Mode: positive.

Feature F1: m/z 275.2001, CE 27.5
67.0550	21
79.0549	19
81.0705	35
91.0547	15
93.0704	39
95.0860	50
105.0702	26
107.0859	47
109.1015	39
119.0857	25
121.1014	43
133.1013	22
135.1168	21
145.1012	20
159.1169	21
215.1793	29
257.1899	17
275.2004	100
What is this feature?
Composition C18H27O2+; not identified further. (p = 1.00).
Fragment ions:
m/z 275.2004 C18H27O2+ (precursor)
m/z 257.1899 C18H25O+ (H2O lost)
m/z 215.1793 C16H23+ (C2H4O2 lost)
m/z 159.1169 C12H15+
m/z 145.1012 C11H13+
m/z 135.1168 C10H15+
m/z 133.1013 C10H13+
m/z 121.1014 C9H13+
m/z 119.0857 C9H11+
m/z 109.1015 C8H13+
m/z 107.0859 C8H11+
m/z 105.0702 C8H9+
m/z 95.0860 C7H11+
m/z 93.0704 C7H9+
m/z 91.0547 C7H7+
m/z 81.0705 C6H9+
m/z 79.0549 C6H7+
m/z 67.0550 C5H7+

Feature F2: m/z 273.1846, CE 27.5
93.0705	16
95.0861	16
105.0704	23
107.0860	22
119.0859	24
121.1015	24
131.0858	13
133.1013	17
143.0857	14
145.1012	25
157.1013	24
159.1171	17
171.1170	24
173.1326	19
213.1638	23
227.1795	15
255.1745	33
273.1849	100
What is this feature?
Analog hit: Dehydroepiandrosterone | CC12CCC3C(CC=C4CC(O)CCC43C)C1CCC2=O | [M+H-H2O]+ | delta +1.9793 | +O -CH2. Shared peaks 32, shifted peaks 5. Ion formula C18H25O2+. The formula is firmer than the structure.
Fragment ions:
m/z 273.1849 C18H25O2+ (precursor)
m/z 255.1745 C18H23O+ (H2O lost)
m/z 227.1795 C17H23+ (CH2O2 lost)
m/z 213.1638 C16H21+ (C2H4O2 lost)
m/z 173.1326 C13H17+
m/z 171.1170 C13H15+
m/z 159.1171 C12H15+
m/z 157.1013 C12H13+
m/z 145.1012 C11H13+
m/z 143.0857 C11H11+
m/z 133.1013 C10H13+
m/z 131.0858 C10H11+
m/z 121.1015 C9H13+
m/z 119.0859 C9H11+
m/z 107.0860 C8H11+
m/z 105.0704 C8H9+
m/z 95.0861 C7H11+
m/z 93.0705 C7H9+

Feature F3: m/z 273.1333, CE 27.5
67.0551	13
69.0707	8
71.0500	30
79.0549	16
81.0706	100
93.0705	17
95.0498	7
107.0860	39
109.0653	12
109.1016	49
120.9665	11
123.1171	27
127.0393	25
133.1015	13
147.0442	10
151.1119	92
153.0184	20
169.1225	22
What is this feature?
Composition C13H21O6+; not identified further. (p = 1.00).
Fragment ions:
m/z 169.1225 C10H17O2+
m/z 151.1119 C10H15O+
m/z 147.0442 C9H7O2+
m/z 133.1015 C10H13+
m/z 127.0393 C6H7O3+
m/z 123.1171 C9H15+
m/z 109.1016 C8H13+
m/z 109.0653 C7H9O+
m/z 107.0860 C8H11+
m/z 95.0498 C6H7O+
m/z 93.0705 C7H9+
m/z 81.0706 C6H9+
m/z 79.0549 C6H7+
m/z 71.0500 C4H7O+
m/z 69.0707 C5H9+
m/z 67.0551 C5H7+

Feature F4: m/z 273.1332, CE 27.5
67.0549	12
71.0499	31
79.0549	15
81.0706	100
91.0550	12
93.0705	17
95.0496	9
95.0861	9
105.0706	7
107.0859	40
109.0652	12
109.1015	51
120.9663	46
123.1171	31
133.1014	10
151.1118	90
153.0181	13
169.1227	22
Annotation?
Composition C13H21O6+; not identified further. (p = 1.00).
Fragment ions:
m/z 169.1227 C10H17O2+
m/z 151.1118 C10H15O+
m/z 133.1014 C10H13+
m/z 123.1171 C9H15+
m/z 109.1015 C8H13+
m/z 109.0652 C7H9O+
m/z 107.0859 C8H11+
m/z 105.0706 C8H9+
m/z 95.0861 C7H11+
m/z 95.0496 C6H7O+
m/z 93.0705 C7H9+
m/z 91.0550 C7H7+
m/z 81.0706 C6H9+
m/z 79.0549 C6H7+
m/z 71.0499 C4H7O+
m/z 67.0549 C5H7+

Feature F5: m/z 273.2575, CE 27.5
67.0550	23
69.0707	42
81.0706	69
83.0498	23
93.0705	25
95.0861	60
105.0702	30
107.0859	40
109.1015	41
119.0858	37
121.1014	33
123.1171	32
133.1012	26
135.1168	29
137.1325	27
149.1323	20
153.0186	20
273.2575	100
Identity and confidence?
Composition C20H33+; not identified further. (p = 1.00).
Fragment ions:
m/z 273.2575 C20H33+ (precursor)
m/z 149.1323 C11H17+
m/z 137.1325 C10H17+
m/z 135.1168 C10H15+
m/z 133.1012 C10H13+
m/z 123.1171 C9H15+
m/z 121.1014 C9H13+
m/z 119.0858 C9H11+
m/z 109.1015 C8H13+
m/z 107.0859 C8H11+
m/z 105.0702 C8H9+
m/z 95.0861 C7H11+
m/z 93.0705 C7H9+
m/z 81.0706 C6H9+
m/z 69.0707 C5H9+
m/z 67.0550 C5H7+

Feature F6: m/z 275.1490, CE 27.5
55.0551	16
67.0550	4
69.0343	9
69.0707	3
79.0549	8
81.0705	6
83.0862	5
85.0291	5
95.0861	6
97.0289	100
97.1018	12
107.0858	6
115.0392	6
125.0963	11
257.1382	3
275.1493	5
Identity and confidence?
Composition C13H23O6+; not identified further. (p = 0.96).
Fragment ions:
m/z 275.1493 C13H23O6+ (precursor)
m/z 125.0963 C8H13O+
m/z 115.0392 C5H7O3+
m/z 107.0858 C8H11+
m/z 97.1018 C7H13+
m/z 97.0289 C5H5O2+
m/z 95.0861 C7H11+
m/z 85.0291 C4H5O2+
m/z 83.0862 C6H11+
m/z 81.0705 C6H9+
m/z 79.0549 C6H7+
m/z 69.0343 C4H5O+
m/z 67.0550 C5H7+
m/z 55.0551 C4H7+
Candidates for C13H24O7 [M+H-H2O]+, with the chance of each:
0.13 O=CC(O)C(O)C(O)COC(=O)CCCCCCCO (in silico)
0.10 O=C(CCCCCCCO)OCC1OC(O)C(O)C1O (in silico)
0.77 other

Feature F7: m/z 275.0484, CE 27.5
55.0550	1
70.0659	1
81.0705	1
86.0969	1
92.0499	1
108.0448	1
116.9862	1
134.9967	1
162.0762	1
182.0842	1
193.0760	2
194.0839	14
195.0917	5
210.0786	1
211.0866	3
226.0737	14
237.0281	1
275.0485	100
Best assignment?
[M+H]+, C13H10N2O3S, O=S(=O)(O)c1ccc2[nH]c(-c3ccccc3)nc2c1, Ensulizole [level 2]. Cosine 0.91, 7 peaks.
Fragment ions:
m/z 275.0485 C13H11N2O3S+ (precursor)
m/z 226.0737 C13H10N2O2+•
m/z 211.0866 C13H11N2O+ (O2S lost)
m/z 195.0917 C13H11N2+ (SO3 lost)
m/z 194.0839 C13H10N2+•
m/z 193.0760 C13H9N2+ (H2O3S lost)
m/z 108.0448 C6H6NO+

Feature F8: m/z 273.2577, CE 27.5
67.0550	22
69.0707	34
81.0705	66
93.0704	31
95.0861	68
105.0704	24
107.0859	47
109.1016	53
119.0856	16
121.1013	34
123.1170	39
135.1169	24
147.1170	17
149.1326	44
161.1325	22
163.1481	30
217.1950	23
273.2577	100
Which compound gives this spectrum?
Composition C20H33+; not identified further. (p = 1.00).
Fragment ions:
m/z 273.2577 C20H33+ (precursor)
m/z 217.1950 C16H25+ (C4H8 lost)
m/z 163.1481 C12H19+
m/z 161.1325 C12H17+
m/z 149.1326 C11H17+
m/z 147.1170 C11H15+
m/z 135.1169 C10H15+
m/z 123.1170 C9H15+
m/z 121.1013 C9H13+
m/z 119.0856 C9H11+
m/z 109.1016 C8H13+
m/z 107.0859 C8H11+
m/z 105.0704 C8H9+
m/z 95.0861 C7H11+
m/z 93.0704 C7H9+
m/z 81.0705 C6H9+
m/z 69.0707 C5H9+
m/z 67.0550 C5H7+

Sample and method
Organism listed for the study: Solidago canadensis
MS platform: Q Exactive
Project: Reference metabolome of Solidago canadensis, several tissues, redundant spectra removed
